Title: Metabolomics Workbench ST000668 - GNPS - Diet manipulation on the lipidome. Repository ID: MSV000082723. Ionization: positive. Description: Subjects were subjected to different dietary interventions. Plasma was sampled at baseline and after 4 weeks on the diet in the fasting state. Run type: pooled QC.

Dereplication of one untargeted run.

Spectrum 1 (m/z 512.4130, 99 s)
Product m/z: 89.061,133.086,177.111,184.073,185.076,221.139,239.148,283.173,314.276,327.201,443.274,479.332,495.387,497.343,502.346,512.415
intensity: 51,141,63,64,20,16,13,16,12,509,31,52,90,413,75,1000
label: C4H9O2+,C6H13O3+,C8H17O4+,-,-,-,-,-,-,C14H31O8+ (C12H27N lost),-,-,C26H55O8+ (NH3 lost),-,-,C26H58NO8+ (precursor)
Call: Ion C26H58NO8+, likely [M+NH4]+ of C26H54O8; structure open. Likely class: Organooxygen compounds.
Structure candidates for C26H54O8 [M+NH4]+, most likely first: Dodecylheptaglycol, CCCCCCCCCCCCOCCOCCOCCOCCOCCOCCOCCO, p=0.18; CCCCCCCCCCC(C)OCCOCCOCCOCCOCCOCCOCCO (in silico), p=0.03; something else, p=0.79

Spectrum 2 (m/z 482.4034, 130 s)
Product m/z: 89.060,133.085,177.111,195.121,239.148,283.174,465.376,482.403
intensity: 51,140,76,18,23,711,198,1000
label: -,-,-,-,-,C12H27O7+ (C13H29N lost),C25H53O7+ (NH3 lost),C25H56NO7+ (precursor)
Call: Ion C25H56NO7+, likely [M+NH4]+ of C25H52O7; structure open. Likely class: Organooxygen compounds.
Structure candidates for C25H52O7 [M+NH4]+, most likely first: CCCCCCCCCCCCCOCCOCCOCCOCCOCCOCCO, p=0.22; CCCCCCCCCCCC(C)OCCOCCOCCOCCOCCOCCO (in silico), p=0.10; something else, p=0.68

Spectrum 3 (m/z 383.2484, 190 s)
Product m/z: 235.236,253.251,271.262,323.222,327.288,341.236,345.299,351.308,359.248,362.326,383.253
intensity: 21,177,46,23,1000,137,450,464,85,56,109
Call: Unknown.

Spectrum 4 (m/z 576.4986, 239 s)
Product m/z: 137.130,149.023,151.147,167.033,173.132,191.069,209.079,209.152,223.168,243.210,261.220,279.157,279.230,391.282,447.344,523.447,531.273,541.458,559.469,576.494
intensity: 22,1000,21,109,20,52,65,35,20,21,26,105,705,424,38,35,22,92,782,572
label: -,C8H5O3+,-,C8H7O4+,-,C11H11O3+,C11H13O4+,-,-,-,-,C16H23O4+,C18H31O2+,C24H39O4+ (C12H27N lost),-,-,-,C36H61O3+ (H2O + NH3 lost),C36H63O4+ (NH3 lost),C36H66NO4+ (precursor)
Call: Ion C36H66NO4+, likely [M+NH4]+ of C36H62O4; structure open.

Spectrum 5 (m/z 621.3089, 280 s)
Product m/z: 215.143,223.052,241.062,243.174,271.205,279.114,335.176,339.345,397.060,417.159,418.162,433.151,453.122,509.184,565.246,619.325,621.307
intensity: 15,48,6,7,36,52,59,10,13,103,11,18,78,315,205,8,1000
label: C15H19O+,-,-,-,C19H27O+,-,-,-,C17H19O7P2+,C19H31O6P2+,-,C19H31O7P2+ (C14H20 lost),C21H27O7P2+ (C12H24 lost),C25H35O7P2+ (C8H16 lost),C29H43O7P2+ (C4H8 lost),-,C33H51O7P2+ (precursor)
Call: Ion C33H51O7P2+, likely [M+H]+ of C33H50O7P2; structure open. Likely class: Benzene and substituted derivatives.
Structure candidates for C33H50O7P2 [M+H]+, most likely first: CC(C)(C)c1ccc(OP2OCC3(CO2)COP(=O)(Oc2ccc(C(C)(C)C)cc2C(C)(C)C)OC3)c(C(C)(C)C)c1, p=0.30; CC(C)(C)c1ccc(OP2(=O)OCC3(CO2)COP(=O)(c2ccc(C(C)(C)C)cc2C(C)(C)C)OC3)c(C(C)(C)C)c1 (in silico), p=0.04; something else, p=0.66

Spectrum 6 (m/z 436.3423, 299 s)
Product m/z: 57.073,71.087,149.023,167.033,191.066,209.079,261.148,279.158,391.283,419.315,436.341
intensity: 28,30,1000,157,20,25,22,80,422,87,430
label: -,-,C8H5O3+,C8H7O4+,-,-,-,C16H23O4+ (C10H23N lost),C24H39O4+ (C2H7N lost),C26H43O4+ (NH3 lost),C26H46NO4+ (precursor)
Call: Ion C26H46NO4+, likely [M+NH4]+ of C26H42O4; structure open. Likely class: Benzene and substituted derivatives.

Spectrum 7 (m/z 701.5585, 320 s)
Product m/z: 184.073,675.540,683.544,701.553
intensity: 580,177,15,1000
label: C5H15NO4P+,C37H76N2O6P+ (C2H2 lost),-,C39H78N2O6P+ (precursor)
Call: Lipid: SM 34:2;O2 (C39H77N2O6P, [M+H]+). Sum composition; the individual chains are not resolved.

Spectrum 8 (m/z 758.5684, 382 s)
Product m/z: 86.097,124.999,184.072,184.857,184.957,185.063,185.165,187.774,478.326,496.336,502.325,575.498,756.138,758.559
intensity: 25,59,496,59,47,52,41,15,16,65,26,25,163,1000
label: C5H12N+,C2H6O4P+,C5H15NO4P+,-,-,-,-,-,-,C24H51NO7P+,C26H49NO6P+,-,-,-
Call: phosphatidylcholine; PC 34:2; C42H80NO8P; [M+H]+.
